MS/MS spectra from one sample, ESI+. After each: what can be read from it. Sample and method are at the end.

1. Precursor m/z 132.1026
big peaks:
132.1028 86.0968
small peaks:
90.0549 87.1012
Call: C6H14NO2+; most likely C6H13NO2 as [M+H]+. No structure assigned. Class: Carboxylic acids and derivatives. (p = 0.97). RT = 0.3 min.
Peaks:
- 132.1028 precursor
- 90.0549 C3H8NO2+ loss of C3H6
- 86.0968 C5H12N+ loss of CH2O2
Ranked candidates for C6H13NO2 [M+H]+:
- 0.49 Leucine, CC(C)CC(N)C(=O)O
- 0.06 Isoleucine, CCC(C)C(N)C(=O)O
- 0.45 not listed

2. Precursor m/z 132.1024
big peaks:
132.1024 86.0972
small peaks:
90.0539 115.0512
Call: C6H14NO2+; most likely C6H13NO2 as [M+H]+. No structure assigned. Class: Carboxylic acids and derivatives. (p = 0.93). RT = 0.3 min.
Peaks:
- 132.1024 precursor
- 86.0972 C5H12N+ loss of CH2O2
Ranked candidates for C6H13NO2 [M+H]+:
- 0.30 Isoleucine, CCC(C)C(N)C(=O)O
- 0.05 Leucine, CC(C)CC(N)C(=O)O
- 0.65 not listed

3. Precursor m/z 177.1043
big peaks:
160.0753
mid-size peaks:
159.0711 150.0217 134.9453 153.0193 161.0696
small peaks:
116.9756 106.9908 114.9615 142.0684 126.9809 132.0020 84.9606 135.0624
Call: No confident match or formula. RT = 0.5 min

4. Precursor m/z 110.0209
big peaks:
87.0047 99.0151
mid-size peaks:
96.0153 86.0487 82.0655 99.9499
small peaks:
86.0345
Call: Not annotated. RT = 1.5 min

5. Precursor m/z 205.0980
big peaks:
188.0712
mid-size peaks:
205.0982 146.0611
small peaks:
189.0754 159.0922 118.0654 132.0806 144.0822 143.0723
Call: [M+H]+ of Tryptophan (C11H12N2O2); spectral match. NC(Cc1c[nH]c2ccccc12)C(=O)O Ambiguous: O=C(O)CNCc1c[nH]c2ccccc12 fits too. RT = 1.5 min.
Peaks:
- 205.0982 precursor
- 188.0712 C11H10NO2+ loss of NH3
- 159.0922 C10H11N2+ loss of CH2O2
- 146.0611 C9H8NO+ loss of C2H5NO
- 144.0822 C10H10N+ loss of CH3NO2
- 132.0806 C9H10N+ loss of C2H3NO2
- 118.0654 C8H8N+ loss of C3H5NO2

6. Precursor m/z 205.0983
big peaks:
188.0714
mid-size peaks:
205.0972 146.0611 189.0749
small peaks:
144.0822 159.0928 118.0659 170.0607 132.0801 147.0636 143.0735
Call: Putatively Tryptophan (C11H12N2O2, [M+H]+): NC(Cc1c[nH]c2ccccc12)C(=O)O Could also be O=C(O)CNCc1c[nH]c2ccccc12. Compound class: Organoheterocyclic compounds > Indoles and derivatives. RT = 1.6 min.
Peaks:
- 205.0972 precursor
- 188.0714 C11H10NO2+ loss of NH3
- 170.0607 C11H8NO+ loss of H2O + NH3
- 159.0928 C10H11N2+ loss of CH2O2
- 146.0611 C9H8NO+ loss of C2H5NO
- 132.0801 C9H10N+ loss of C2H3NO2
- 118.0659 C8H8N+ loss of C3H5NO2

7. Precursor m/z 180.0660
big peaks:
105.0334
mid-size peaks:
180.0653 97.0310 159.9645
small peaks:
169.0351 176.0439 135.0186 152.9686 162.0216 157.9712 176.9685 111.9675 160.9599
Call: Composition C9H10NO3+; not identified further. (p = 0.92). RT = 1.8 min.
Peaks:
- 180.0653 precursor
- 105.0334 C7H5O+ loss of C2H5NO2

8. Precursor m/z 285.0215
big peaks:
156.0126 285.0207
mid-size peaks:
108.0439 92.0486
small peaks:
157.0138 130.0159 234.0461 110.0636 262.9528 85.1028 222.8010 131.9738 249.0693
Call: Putatively Sulfachloropyridazine (C10H9ClN4O2S, [M+H]+): Nc1ccc(S(=O)(=O)Nc2ccc(Cl)nn2)cc1 Alternative with the same formula: Sulfaclozine (Nc1ccc(S(=O)(=O)Nc2cncc(Cl)n2)cc1). RT = 2.1 min.
Peaks:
- 285.0207 precursor
- 156.0126 C6H6NO2S+
- 130.0159 C4H5ClN3+
- 108.0439 C6H6NO+
- 92.0486 C6H6N+

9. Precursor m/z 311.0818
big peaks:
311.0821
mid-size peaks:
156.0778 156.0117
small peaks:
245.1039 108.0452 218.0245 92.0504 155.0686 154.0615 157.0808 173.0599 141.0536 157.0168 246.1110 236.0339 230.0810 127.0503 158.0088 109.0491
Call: Sulfadimethoxine, COc1cc(NS(=O)(=O)c2ccc(N)cc2)nc(OC)n1 or a close isomer (C12H14N4O4S, [M+H]+). Class: Benzene and substituted derivatives. (p = 1.00). RT = 2.4 min.
Peaks:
- 311.0821 precursor
- 245.1039 C12H13N4O2+ loss of H2O2S
- 218.0245 C6H8N3O4S+ loss of C6H7N
- 156.0778 C6H10N3O2+
- 156.0117 C6H6NO2S+
- 154.0615 C6H8N3O2+
- 108.0452 C6H6NO+
- 92.0504 C6H6N+
Ranked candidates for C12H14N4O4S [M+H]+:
- 0.40 Sulfadimethoxine, COc1cc(NS(=O)(=O)c2ccc(N)cc2)nc(OC)n1
- 0.09 sulphamoprine, COc1cc(OC)nc(NS(=O)(=O)c2ccc(N)cc2)n1
- 0.05 Sulfadoxine, COc1ncnc(NS(=O)(=O)c2ccc(N)cc2)c1OC
- 0.46 not listed

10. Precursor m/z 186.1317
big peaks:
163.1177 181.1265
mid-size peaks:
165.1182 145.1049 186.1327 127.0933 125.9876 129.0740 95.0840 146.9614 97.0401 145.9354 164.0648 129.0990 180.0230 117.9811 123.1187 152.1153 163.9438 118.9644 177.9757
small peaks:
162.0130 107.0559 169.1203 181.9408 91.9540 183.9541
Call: No annotation. RT = 2.4 min

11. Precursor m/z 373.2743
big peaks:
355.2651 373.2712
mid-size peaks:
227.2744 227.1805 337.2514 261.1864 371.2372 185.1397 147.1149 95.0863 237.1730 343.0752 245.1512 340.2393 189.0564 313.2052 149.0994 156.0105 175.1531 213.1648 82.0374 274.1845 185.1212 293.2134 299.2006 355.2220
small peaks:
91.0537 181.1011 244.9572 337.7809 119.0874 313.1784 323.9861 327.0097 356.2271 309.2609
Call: Composition C24H37O3+; not identified further. (p = 0.97). RT = 2.9 min.
Peaks:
- 373.2712 precursor
- 355.2651 C24H35O2+ loss of H2O
- 337.2514 C24H33O+ loss of 2 H2O
- 299.2006 C20H27O2+ loss of C4H10O
- 293.2134 C18H29O3+ loss of C6H8
- 261.1864 C17H25O2+
- 227.1805 C17H23+
- 213.1648 C16H21+
- 181.1011 C14H13+
- 95.0863 C7H11+
- 91.0537 C7H7+

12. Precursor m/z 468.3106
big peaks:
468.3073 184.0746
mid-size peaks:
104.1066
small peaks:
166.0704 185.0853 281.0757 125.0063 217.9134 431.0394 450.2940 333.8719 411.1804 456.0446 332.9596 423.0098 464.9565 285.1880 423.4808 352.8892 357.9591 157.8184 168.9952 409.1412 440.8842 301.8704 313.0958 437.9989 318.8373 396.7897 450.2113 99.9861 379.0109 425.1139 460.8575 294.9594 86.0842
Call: Fragments are those of a lysophosphatidylcholine. Mass fits LPC 14:0, C22H46NO7P, as [M+H]+. RT = 3.4 min.
Peaks:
- 468.3073 precursor
- 104.1066 C5H14NO+

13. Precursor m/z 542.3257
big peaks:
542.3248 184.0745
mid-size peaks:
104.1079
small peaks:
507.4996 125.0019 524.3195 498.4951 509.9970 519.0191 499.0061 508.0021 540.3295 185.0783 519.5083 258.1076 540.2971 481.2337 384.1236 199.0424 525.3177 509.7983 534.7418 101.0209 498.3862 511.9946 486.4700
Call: LPC 20:5, C28H48NO7P, [M+H]+; lysophosphatidylcholine by its class-specific fragments. RT = 3.5 min.
Peaks:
- 542.3248 precursor
- 104.1079 C5H14NO+

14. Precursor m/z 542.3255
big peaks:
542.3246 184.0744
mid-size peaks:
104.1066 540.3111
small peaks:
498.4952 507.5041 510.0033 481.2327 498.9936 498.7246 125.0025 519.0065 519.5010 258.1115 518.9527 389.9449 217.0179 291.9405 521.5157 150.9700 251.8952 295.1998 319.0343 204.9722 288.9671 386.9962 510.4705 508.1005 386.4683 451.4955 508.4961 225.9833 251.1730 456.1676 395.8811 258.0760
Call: lysophosphatidylcholine; LPC 20:5; C28H48NO7P; [M+H]+. RT = 3.6 min.
Peaks:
- 542.3246 precursor
- 104.1066 C5H14NO+

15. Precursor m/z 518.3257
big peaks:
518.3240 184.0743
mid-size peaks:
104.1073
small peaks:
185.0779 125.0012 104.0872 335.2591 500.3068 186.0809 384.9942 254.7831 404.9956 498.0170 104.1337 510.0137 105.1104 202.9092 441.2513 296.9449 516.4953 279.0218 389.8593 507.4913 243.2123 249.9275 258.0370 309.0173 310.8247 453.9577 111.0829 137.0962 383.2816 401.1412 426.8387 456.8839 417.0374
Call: Lipid: LPC 18:3 (C26H48NO7P, [M+H]+). RT = 3.6 min.
Peaks:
- 518.3240 precursor
- 335.2591 C21H35O3+
- 125.0012 C2H6O4P+
- 104.1073 C5H14NO+

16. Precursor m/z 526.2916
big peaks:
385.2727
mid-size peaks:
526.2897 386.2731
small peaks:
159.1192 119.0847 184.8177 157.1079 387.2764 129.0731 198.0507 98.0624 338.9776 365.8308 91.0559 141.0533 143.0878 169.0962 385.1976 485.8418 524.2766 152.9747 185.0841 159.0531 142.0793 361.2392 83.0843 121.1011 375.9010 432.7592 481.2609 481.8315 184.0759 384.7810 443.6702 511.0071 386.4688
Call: lysophosphatidylethanolamine; LPE 22:6; C27H44NO7P; [M+H]+. RT = 3.7 min.
Peaks:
- 526.2897 precursor
- 385.2727 C25H37O3+
- 119.0847 C9H11+

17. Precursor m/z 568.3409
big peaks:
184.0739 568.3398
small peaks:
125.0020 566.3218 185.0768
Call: Composition C30H51NO7P+; not identified further. Class: Glycerophospholipids. (p = 0.99). RT = 3.8 min.
Peaks:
- 568.3398 precursor
- 184.0739 C5H15NO4P+

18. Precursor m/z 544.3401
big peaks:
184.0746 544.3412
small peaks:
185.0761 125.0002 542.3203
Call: C28H51NO7P+; most likely C28H50NO7P as [M+H]+. No structure assigned. Class: Glycerophospholipids. (p = 0.97). RT = 3.8 min.
Peaks:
- 544.3412 precursor
- 125.0002 C2H6O4P+

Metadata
Sample origin: Mus musculus
MS platform: Bruker impact HD (Q-TOF)
Preparation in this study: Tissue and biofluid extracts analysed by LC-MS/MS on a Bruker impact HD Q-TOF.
Sample metadata: time: embryonic day 17.5; material: serum; treatment: saline (vehicle control)
Data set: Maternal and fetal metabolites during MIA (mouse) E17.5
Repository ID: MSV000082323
